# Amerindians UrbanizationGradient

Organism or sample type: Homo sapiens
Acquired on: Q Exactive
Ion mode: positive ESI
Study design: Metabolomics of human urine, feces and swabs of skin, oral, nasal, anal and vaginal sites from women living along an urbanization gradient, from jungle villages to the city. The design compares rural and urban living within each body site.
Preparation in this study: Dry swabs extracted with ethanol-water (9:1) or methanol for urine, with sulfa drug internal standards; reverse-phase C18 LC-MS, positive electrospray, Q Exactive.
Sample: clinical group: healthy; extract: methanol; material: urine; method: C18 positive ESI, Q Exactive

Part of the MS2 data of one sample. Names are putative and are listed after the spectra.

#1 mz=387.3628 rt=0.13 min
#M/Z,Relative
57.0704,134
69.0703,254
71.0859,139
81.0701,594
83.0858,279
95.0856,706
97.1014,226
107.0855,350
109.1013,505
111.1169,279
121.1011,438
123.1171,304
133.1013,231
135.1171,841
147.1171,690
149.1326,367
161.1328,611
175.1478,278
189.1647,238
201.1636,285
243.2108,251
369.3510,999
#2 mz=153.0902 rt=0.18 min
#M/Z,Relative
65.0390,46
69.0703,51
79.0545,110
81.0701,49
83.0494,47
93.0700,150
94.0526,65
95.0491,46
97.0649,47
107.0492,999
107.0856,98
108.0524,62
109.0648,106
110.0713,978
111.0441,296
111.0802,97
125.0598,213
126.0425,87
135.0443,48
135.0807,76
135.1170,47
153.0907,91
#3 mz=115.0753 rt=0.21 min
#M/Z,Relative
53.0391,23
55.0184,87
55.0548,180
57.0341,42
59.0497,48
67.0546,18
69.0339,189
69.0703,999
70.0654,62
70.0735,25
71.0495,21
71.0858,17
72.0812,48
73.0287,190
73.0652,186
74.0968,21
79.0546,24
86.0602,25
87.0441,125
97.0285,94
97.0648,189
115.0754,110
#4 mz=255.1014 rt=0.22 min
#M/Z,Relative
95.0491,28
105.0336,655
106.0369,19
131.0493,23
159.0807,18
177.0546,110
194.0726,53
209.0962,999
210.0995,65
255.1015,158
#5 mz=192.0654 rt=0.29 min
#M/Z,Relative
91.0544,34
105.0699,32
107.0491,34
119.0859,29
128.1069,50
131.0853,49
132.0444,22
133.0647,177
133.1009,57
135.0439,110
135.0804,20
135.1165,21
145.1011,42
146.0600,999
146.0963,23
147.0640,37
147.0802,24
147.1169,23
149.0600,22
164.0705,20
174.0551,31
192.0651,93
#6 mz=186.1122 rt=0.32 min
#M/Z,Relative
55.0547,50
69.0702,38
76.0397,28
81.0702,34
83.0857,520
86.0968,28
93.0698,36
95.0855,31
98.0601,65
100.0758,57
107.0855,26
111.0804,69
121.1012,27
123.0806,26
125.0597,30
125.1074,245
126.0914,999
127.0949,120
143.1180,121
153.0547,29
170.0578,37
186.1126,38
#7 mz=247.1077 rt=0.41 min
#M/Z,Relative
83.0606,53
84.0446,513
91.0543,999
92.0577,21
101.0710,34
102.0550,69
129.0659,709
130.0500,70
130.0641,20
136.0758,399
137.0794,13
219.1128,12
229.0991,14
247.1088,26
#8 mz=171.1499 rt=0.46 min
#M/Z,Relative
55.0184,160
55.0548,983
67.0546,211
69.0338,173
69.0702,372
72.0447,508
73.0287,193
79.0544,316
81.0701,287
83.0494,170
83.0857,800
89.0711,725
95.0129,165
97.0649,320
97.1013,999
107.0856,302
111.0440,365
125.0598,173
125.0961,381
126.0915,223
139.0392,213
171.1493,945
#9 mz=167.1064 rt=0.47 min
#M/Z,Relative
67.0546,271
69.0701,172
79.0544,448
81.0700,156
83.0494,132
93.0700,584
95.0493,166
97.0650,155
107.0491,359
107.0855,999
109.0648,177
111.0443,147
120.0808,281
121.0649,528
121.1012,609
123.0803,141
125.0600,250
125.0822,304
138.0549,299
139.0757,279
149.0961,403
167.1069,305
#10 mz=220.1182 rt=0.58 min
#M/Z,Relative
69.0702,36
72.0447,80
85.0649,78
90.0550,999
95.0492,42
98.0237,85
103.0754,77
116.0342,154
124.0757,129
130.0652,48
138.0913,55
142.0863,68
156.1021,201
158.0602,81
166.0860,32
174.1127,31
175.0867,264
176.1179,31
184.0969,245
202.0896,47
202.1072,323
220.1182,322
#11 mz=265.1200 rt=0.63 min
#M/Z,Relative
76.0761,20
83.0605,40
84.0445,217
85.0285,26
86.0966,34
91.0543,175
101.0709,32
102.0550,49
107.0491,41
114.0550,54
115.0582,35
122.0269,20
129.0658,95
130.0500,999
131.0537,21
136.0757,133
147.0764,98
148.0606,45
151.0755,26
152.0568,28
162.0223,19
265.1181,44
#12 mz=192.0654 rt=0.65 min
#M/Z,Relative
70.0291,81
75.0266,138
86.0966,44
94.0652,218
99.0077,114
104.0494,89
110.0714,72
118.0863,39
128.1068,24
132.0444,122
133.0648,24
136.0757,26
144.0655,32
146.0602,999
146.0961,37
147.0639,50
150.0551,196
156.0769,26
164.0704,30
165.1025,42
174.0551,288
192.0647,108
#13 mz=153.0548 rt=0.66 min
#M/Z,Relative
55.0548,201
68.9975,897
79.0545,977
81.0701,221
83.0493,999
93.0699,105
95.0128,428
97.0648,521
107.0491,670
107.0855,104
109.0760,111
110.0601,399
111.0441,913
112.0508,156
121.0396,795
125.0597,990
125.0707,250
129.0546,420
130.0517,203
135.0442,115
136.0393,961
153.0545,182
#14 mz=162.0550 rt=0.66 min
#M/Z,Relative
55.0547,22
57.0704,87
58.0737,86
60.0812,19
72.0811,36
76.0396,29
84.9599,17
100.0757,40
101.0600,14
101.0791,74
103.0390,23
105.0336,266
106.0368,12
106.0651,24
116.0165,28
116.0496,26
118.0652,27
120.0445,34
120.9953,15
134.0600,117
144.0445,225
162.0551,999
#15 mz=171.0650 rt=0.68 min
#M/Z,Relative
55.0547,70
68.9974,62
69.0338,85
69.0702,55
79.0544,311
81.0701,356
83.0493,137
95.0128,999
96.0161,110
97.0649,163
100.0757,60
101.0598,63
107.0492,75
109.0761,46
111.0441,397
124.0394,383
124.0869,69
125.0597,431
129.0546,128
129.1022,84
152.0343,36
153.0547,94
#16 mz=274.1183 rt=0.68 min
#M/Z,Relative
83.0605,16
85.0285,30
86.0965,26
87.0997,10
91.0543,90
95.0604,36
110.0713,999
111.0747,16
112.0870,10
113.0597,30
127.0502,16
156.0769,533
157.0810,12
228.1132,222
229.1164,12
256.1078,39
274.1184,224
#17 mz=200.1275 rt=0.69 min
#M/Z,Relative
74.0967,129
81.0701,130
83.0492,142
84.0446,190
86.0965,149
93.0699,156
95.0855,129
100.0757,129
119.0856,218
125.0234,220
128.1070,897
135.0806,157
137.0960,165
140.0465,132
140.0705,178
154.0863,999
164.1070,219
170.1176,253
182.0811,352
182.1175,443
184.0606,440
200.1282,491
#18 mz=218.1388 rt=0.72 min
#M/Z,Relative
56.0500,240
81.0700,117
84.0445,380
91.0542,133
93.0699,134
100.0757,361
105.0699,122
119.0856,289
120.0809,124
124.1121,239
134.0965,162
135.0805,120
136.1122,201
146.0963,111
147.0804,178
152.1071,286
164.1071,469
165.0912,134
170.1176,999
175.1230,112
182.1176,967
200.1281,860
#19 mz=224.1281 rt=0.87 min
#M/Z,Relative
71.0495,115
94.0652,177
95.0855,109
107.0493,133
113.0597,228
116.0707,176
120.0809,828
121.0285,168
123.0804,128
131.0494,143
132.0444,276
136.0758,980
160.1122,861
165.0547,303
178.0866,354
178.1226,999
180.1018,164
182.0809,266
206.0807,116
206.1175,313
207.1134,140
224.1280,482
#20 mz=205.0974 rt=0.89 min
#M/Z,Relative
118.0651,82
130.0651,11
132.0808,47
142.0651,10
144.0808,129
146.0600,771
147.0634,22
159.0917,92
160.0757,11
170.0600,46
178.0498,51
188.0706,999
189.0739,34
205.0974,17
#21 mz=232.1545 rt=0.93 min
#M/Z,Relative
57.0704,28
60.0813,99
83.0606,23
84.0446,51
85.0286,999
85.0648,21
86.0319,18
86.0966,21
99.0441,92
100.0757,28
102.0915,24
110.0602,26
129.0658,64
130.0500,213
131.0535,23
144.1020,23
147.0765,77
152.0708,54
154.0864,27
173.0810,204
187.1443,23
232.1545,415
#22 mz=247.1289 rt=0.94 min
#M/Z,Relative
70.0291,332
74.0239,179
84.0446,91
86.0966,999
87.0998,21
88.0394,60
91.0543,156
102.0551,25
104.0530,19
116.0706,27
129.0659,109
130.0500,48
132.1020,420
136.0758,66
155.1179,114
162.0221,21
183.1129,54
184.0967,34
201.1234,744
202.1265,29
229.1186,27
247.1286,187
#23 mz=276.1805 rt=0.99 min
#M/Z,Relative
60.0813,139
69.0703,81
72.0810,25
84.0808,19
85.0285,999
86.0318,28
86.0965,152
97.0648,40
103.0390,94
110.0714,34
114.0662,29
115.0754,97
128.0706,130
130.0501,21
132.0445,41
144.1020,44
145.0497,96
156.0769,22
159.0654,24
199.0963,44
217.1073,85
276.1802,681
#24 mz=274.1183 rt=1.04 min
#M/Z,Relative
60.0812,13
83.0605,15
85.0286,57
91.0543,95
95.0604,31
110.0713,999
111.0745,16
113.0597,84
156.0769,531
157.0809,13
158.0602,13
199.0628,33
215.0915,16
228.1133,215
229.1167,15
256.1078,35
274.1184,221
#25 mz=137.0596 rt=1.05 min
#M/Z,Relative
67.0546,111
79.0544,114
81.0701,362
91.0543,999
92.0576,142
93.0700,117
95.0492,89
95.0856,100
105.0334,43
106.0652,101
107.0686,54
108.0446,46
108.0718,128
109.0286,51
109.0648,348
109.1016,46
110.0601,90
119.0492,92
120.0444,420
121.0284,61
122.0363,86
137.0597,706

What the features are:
1 (387.3628): Likely formula C27H46O ([M+H]+, ion C27H47O+). Class: Steroids and steroid derivatives.
Assigned peaks: m/z 57.0704 C4H9+; m/z 69.0703 C5H9+; m/z 71.0859 C5H11+; m/z 81.0701 C6H9+; m/z 83.0858 C6H11+; m/z 95.0856 C7H11+; m/z 97.1014 C7H13+; m/z 107.0855 C8H11+; m/z 109.1013 C8H13+; m/z 111.1169 C8H15+; m/z 121.1011 C9H13+; m/z 123.1171 C9H15+; m/z 133.1013 C10H13+; m/z 135.1171 C10H15+; m/z 147.1171 C11H15+; m/z 149.1326 C11H17+; m/z 161.1328 C12H17+; m/z 175.1478 C13H19+; m/z 189.1647 C14H21+; m/z 201.1636 C15H21+; m/z 243.2108 C18H27+; m/z 369.3510 C27H45+
Ranked candidates for C27H46O [M+H]+: Cholestan-3-One, CC(C)CCCC(C)C1CCC2C3CCC4CC(=O)CCC4(C)C3CCC12C, p=17%; CC(C)CCCC(C)C1CCC2C3CCC4CC(O)CCC45CC35CCC12C, p=5%; other, p=78%
2 (153.0902): The ion is C9H13O2+.
Assigned peaks: m/z 65.0390 C5H5+; m/z 69.0703 C5H9+; m/z 79.0545 C6H7+; m/z 81.0701 C6H9+; m/z 83.0494 C5H7O+; m/z 93.0700 C7H9+; m/z 95.0491 C6H7O+; m/z 97.0649 C6H9O+; m/z 107.0492 C7H7O+; m/z 107.0856 C8H11+; m/z 109.0648 C7H9O+; m/z 111.0441 C6H7O2+; m/z 111.0802 C7H11O+; m/z 125.0598 C7H9O2+; m/z 135.0807 C9H11O+; m/z 153.0907 C9H13O2+ (precursor)
3 (115.0753): Likely formula C6H10O2 ([M+H]+, ion C6H11O2+). Class: Lactones.
Assigned peaks: m/z 55.0184 C3H3O+; m/z 55.0548 C4H7+; m/z 57.0341 C3H5O+; m/z 59.0497 C3H7O+; m/z 69.0339 C4H5O+; m/z 69.0703 C5H9+; m/z 73.0287 C3H5O2+; m/z 73.0652 C4H9O+; m/z 87.0441 C4H7O2+; m/z 97.0648 C6H9O+; m/z 115.0754 C6H11O2+ (precursor)
4 (255.1014): [M+H]+, C16H14O3, CC(C(=O)O)c1cccc(C(=O)c2ccccc2)c1, Ketoprofen [level 2]. (Benzenoids > Benzene and substituted derivatives).
Assigned peaks: m/z 105.0336 C7H5O+ benzoyl; m/z 131.0493 C9H7O+; m/z 177.0546 C10H9O3+ (*C(=O)c1cccc(C(C)C(=O)O)c1); m/z 209.0962 C15H13O+; m/z 255.1015 C16H15O3+ (precursor)
5 (192.0654): Likely formula C10H9NO3 ([M+H]+, ion C10H10NO3+).
Assigned peaks: m/z 133.0647 C9H9O+; m/z 135.0439 C8H7O2+; m/z 146.0600 C9H8NO+; m/z 192.0651 C10H10NO3+ (precursor)
Ranked candidates for C10H9NO3 [M+H]+: 5-hydroxyindole-3-acetic acid, O=C(O)Cc1c[nH]c2ccc(O)cc12, p=11%; (2-oxo-2,3-dihydro-1H-indol-3-yl)acetic acid, O=C(O)CC1C(O)=Nc2ccccc21, p=4%; other, p=85%
6 (186.1122): The ion is C9H16NO3+.
Assigned peaks: m/z 55.0547 C4H7+; m/z 83.0857 C6H11+; m/z 98.0601 C5H8NO+; m/z 100.0758 C5H10NO+; m/z 111.0804 C7H11O+; m/z 126.0914 C7H12NO+; m/z 186.1126 C9H16NO3+ (precursor)
7 (247.1077): [M+H]+ of Antineoplaston A10 (C13H14N2O3); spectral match. O=C1CCC(NC(=O)Cc2ccccc2)C(=O)N1. Compound class: Organic acids and derivatives > Carboxylic acids and derivatives.
Assigned peaks: m/z 83.0606 C4H7N2+; m/z 84.0446 C4H6NO+; m/z 91.0543 C7H7+ benzyl/tropylium; m/z 101.0710 C4H9N2O+; m/z 129.0659 C5H9N2O2+ (*NC1CCC(=O)NC1=O); m/z 136.0758 C8H10NO+ (*NC(=O)Cc1ccccc1); m/z 219.1128 C12H15N2O2+; m/z 247.1088 C13H15N2O3+ (precursor)
8 (171.1499): The ion is C9H19N2O+.
Assigned peaks: m/z 55.0184 C3H3O+; m/z 55.0548 C4H7+; m/z 67.0546 C5H7+; m/z 69.0338 C4H5O+; m/z 69.0702 C5H9+; m/z 72.0447 C3H6NO+; m/z 79.0544 C6H7+; m/z 81.0701 C6H9+; m/z 83.0494 C5H7O+; m/z 83.0857 C6H11+; m/z 89.0711 C3H9N2O+; m/z 97.0649 C6H9O+; m/z 97.1013 C7H13+; m/z 107.0856 C8H11+; m/z 125.0961 C8H13O+; m/z 126.0915 C7H12NO+; m/z 171.1493 C9H19N2O+ (precursor)
9 (167.1064): The ion is best explained as C10H15O2+.
Assigned peaks: m/z 67.0546 C5H7+; m/z 69.0701 C5H9+; m/z 79.0544 C6H7+; m/z 81.0700 C6H9+; m/z 83.0494 C5H7O+; m/z 93.0700 C7H9+; m/z 95.0493 C6H7O+; m/z 97.0650 C6H9O+; m/z 107.0491 C7H7O+; m/z 107.0855 C8H11+; m/z 109.0648 C7H9O+; m/z 111.0443 C6H7O2+; m/z 121.0649 C8H9O+; m/z 121.1012 C9H13+; m/z 123.0803 C8H11O+; m/z 125.0600 C7H9O2+; m/z 139.0757 C8H11O2+; m/z 149.0961 C10H13O+; m/z 167.1069 C10H15O2+ (precursor)
10 (220.1182): [M+H]+ of pantothenic acid (C9H17NO5); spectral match. CC(C)(CO)C(O)C(=O)NCCC(=O)O. (Organic oxygen compounds / Organooxygen compounds).
Assigned peaks: m/z 69.0702 C5H9+; m/z 72.0447 C3H6NO+; m/z 85.0649 C5H9O+; m/z 90.0550 C3H8NO2+; m/z 95.0492 C6H7O+; m/z 98.0237 C4H4NO2+; m/z 103.0754 C5H11O2+ (*C(O)C(C)(C)CO); m/z 116.0342 C4H6NO3+ (*C(=O)NCCC(=O)O); m/z 124.0757 C7H10NO+; m/z 142.0863 C7H12NO2+; m/z 156.1021 C8H14NO2+; m/z 166.0860 C9H12NO2+; m/z 174.1127 C8H16NO3+; m/z 184.0969 C9H14NO3+; m/z 202.1072 C9H16NO4+; m/z 220.1182 C9H18NO5+ (precursor)
11 (265.1200): [M+H]+ of C13H16N2O4: Phenylacetylglutamine, NC(=O)CCC(NC(=O)Cc1ccccc1)C(=O)O. Class: Carboxylic acids and derivatives.
Assigned peaks: m/z 83.0605 C4H7N2+; m/z 84.0445 C4H6NO+; m/z 91.0543 C7H7+ benzyl/tropylium; m/z 102.0550 C4H8NO2+; m/z 107.0491 C7H7O+; m/z 114.0550 C5H8NO2+; m/z 129.0658 C5H9N2O2+; m/z 130.0500 C5H8NO3+ (*C(CCC(N)=O)C(=O)O); m/z 136.0757 C8H10NO+ (*NC(=O)Cc1ccccc1); m/z 147.0764 C5H11N2O3+ (*NC(CCC(N)=O)C(=O)O); m/z 148.0606 C5H10NO4+; m/z 265.1181 C13H17N2O4+ (precursor)
Ranked candidates for C13H16N2O4 [M+H]+: Phenylacetylglutamine, NC(=O)CCC(NC(=O)Cc1ccccc1)C(=O)O, p=94%; other, p=6%
12 (192.0654): Likely formula C10H9NO3 ([M+H]+, ion C10H10NO3+).
Assigned peaks: m/z 70.0291 C3H4NO+; m/z 94.0652 C6H8N+; m/z 99.0077 C4H3O3+; m/z 104.0494 C7H6N+; m/z 132.0444 C8H6NO+; m/z 146.0602 C9H8NO+; m/z 150.0551 C8H8NO2+; m/z 174.0551 C10H8NO2+; m/z 192.0647 C10H10NO3+ (precursor)
13 (153.0548): The ion is C8H9O3+.
Assigned peaks: m/z 55.0548 C4H7+; m/z 68.9975 C3HO2+; m/z 79.0545 C6H7+; m/z 81.0701 C6H9+; m/z 83.0493 C5H7O+; m/z 95.0128 C5H3O2+; m/z 97.0648 C6H9O+; m/z 107.0491 C7H7O+; m/z 111.0441 C6H7O2+; m/z 125.0597 C7H9O2+; m/z 135.0442 C8H7O2+; m/z 153.0545 C8H9O3+ (precursor)
14 (162.0550): The ion is C9H8NO2+.
Assigned peaks: m/z 105.0336 C7H5O+; m/z 106.0651 C7H8N+; m/z 116.0496 C8H6N+; m/z 118.0652 C8H8N+; m/z 120.0445 C7H6NO+; m/z 134.0600 C8H8NO+; m/z 144.0445 C9H6NO+; m/z 162.0551 C9H8NO2+ (precursor)
15 (171.0650): Likely formula C8H10O4 ([M+H]+, ion C8H11O4+).
Assigned peaks: m/z 55.0547 C4H7+; m/z 68.9974 C3HO2+; m/z 69.0338 C4H5O+; m/z 69.0702 C5H9+; m/z 79.0544 C6H7+; m/z 81.0701 C6H9+; m/z 83.0493 C5H7O+; m/z 95.0128 C5H3O2+; m/z 97.0649 C6H9O+; m/z 101.0598 C5H9O2+; m/z 107.0492 C7H7O+; m/z 111.0441 C6H7O2+; m/z 125.0597 C7H9O2+; m/z 129.0546 C6H9O3+; m/z 153.0547 C8H9O3+
16 (274.1183): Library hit: O=C(Cc1ccccc1)NC(Cc1cnc[nH]1)C(=O)O; C14H15N3O3; [M+H]+.
Assigned peaks: m/z 83.0605 C4H7N2+ (*Cc1cnc[nH]1); m/z 91.0543 C7H7+ benzyl/tropylium; m/z 95.0604 C5H7N2+; m/z 110.0713 C5H8N3+ histidine immonium; m/z 112.0870 C5H10N3+; m/z 156.0769 C6H10N3O2+ (*NC(Cc1cnc[nH]1)C(=O)O); m/z 228.1132 C13H14N3O+; m/z 256.1078 C14H14N3O2+; m/z 274.1184 C14H16N3O3+ (precursor)
17 (200.1275): The ion is C10H18NO3+.
Assigned peaks: m/z 74.0967 C4H12N+; m/z 81.0701 C6H9+; m/z 83.0492 C5H7O+; m/z 84.0446 C4H6NO+; m/z 86.0965 C5H12N+; m/z 93.0699 C7H9+; m/z 95.0855 C7H11+; m/z 100.0757 C5H10NO+; m/z 119.0856 C9H11+; m/z 128.1070 C7H14NO+; m/z 135.0806 C9H11O+; m/z 137.0960 C9H13O+; m/z 140.0465 C7H8O3+•; m/z 140.0705 C7H10NO2+; m/z 154.0863 C8H12NO2+; m/z 164.1070 C10H14NO+; m/z 170.1176 C9H16NO2+; m/z 182.1175 C10H16NO2+; m/z 200.1282 C10H18NO3+ (precursor)
18 (218.1388): The ion is C10H20NO4+.
Assigned peaks: m/z 56.0500 C3H6N+; m/z 81.0700 C6H9+; m/z 84.0445 C4H6NO+; m/z 91.0542 C7H7+; m/z 93.0699 C7H9+; m/z 100.0757 C5H10NO+; m/z 105.0699 C8H9+; m/z 119.0856 C9H11+; m/z 120.0809 C8H10N+; m/z 124.1121 C8H14N+; m/z 134.0965 C9H12N+; m/z 135.0805 C9H11O+; m/z 136.1122 C9H14N+; m/z 146.0963 C10H12N+; m/z 147.0804 C10H11O+; m/z 152.1071 C9H14NO+; m/z 164.1071 C10H14NO+; m/z 165.0912 C10H13O2+; m/z 170.1176 C9H16NO2+; m/z 182.1176 C10H16NO2+; m/z 200.1281 C10H18NO3+
19 (224.1281): The ion is C12H18NO3+. Class: Carboxylic acids and derivatives.
Assigned peaks: m/z 71.0495 C4H7O+; m/z 94.0652 C6H8N+; m/z 95.0855 C7H11+; m/z 107.0493 C7H7O+; m/z 113.0597 C6H9O2+; m/z 116.0707 C5H10NO2+; m/z 120.0809 C8H10N+; m/z 121.0285 C7H5O2+; m/z 123.0804 C8H11O+; m/z 131.0494 C9H7O+; m/z 136.0758 C8H10NO+; m/z 160.1122 C11H14N+; m/z 165.0547 C9H9O3+; m/z 178.0866 C10H12NO2+; m/z 178.1226 C11H16NO+; m/z 180.1018 C10H14NO2+; m/z 182.0809 C9H12NO3+; m/z 206.1175 C12H16NO2+; m/z 224.1280 C12H18NO3+ (precursor)
20 (205.0974): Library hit: Tryptophan; C11H12N2O2; [M+H]+; NC(Cc1c[nH]c2ccccc12)C(=O)O. The isomer O=C(O)CNCc1c[nH]c2ccccc12 fits about as well. Belongs to Indoles and derivatives.
Assigned peaks: m/z 118.0651 C8H8N+; m/z 130.0651 C9H8N+; m/z 132.0808 C9H10N+; m/z 142.0651 C10H8N+; m/z 144.0808 C10H10N+; m/z 146.0600 C9H8NO+; m/z 159.0917 C10H11N2+; m/z 160.0757 C10H10NO+; m/z 170.0600 C11H8NO+; m/z 188.0706 C11H10NO2+; m/z 205.0974 C11H13N2O2+ (precursor)
21 (232.1545): Level 3: CAR 4:0 | C11H21NO4 | [M+H]+.
Assigned peaks: m/z 60.0813 C3H10N+; m/z 84.0446 C4H6NO+; m/z 85.0286 C4H5O2+; m/z 99.0441 C5H7O2+; m/z 130.0500 C5H8NO3+; m/z 152.0708 C8H10NO2+; m/z 173.0810 C8H13O4+; m/z 232.1545 C11H22NO4+ (precursor)
22 (247.1289): Likely formula C10H18N2O5 ([M+H]+, ion C10H19N2O5+).
Assigned peaks: m/z 70.0291 C3H4NO+; m/z 74.0239 C2H4NO2+; m/z 84.0446 C4H6NO+; m/z 86.0966 C5H12N+; m/z 88.0394 C3H6NO2+; m/z 91.0543 C7H7+; m/z 129.0659 C5H9N2O2+; m/z 130.0500 C5H8NO3+; m/z 132.1020 C6H14NO2+; m/z 136.0758 C8H10NO+; m/z 155.1179 C8H15N2O+; m/z 183.1129 C9H15N2O2+; m/z 201.1234 C9H17N2O3+; m/z 247.1286 C10H19N2O5+ (precursor)
Ranked candidates for C10H18N2O5 [M+H]+: beta-Aspartylleucine, CC(C)CC(NC(=O)CC(N)C(=O)O)C(=O)O, p=43%; Asp-Ile, CCC(C)C(NC(=O)C(N)CC(=O)O)C(=O)O, p=3%; other, p=54%
23 (276.1805): CAR 6:0;O, C13H25NO5, [M+H]+; acylcarnitine by its class-specific fragments.
Assigned peaks: m/z 60.0813 C3H10N+; m/z 69.0703 C5H9+; m/z 85.0285 C4H5O2+; m/z 86.0965 C5H12N+; m/z 103.0390 C4H7O3+; m/z 115.0754 C6H11O2+; m/z 128.0706 C6H10NO2+; m/z 132.0445 C8H6NO+; m/z 144.1020 C7H14NO2+; m/z 145.0497 C6H9O4+; m/z 199.0963 C10H15O4+; m/z 217.1073 C10H17O5+; m/z 276.1802 C13H26NO5+ (precursor)
24 (274.1183): [M+H]+ of C14H15N3O3; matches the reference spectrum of O=C(Cc1ccccc1)NC(Cc1cnc[nH]1)C(=O)O.
Assigned peaks: m/z 83.0605 C4H7N2+ (*Cc1cnc[nH]1); m/z 91.0543 C7H7+ benzyl/tropylium; m/z 95.0604 C5H7N2+; m/z 110.0713 C5H8N3+ histidine immonium; m/z 156.0769 C6H10N3O2+ (*NC(Cc1cnc[nH]1)C(=O)O); m/z 228.1133 C13H14N3O+; m/z 256.1078 C14H14N3O2+; m/z 274.1184 C14H16N3O3+ (precursor)
25 (137.0596): The ion is C8H9O2+. May be an in-source fragment.
Assigned peaks: m/z 67.0546 C5H7+; m/z 79.0544 C6H7+; m/z 81.0701 C6H9+; m/z 91.0543 C7H7+; m/z 93.0700 C7H9+; m/z 95.0492 C6H7O+; m/z 105.0334 C7H5O+; m/z 109.0286 C6H5O2+; m/z 109.0648 C7H9O+; m/z 119.0492 C8H7O+; m/z 121.0284 C7H5O2+; m/z 137.0597 C8H9O2+ (precursor)
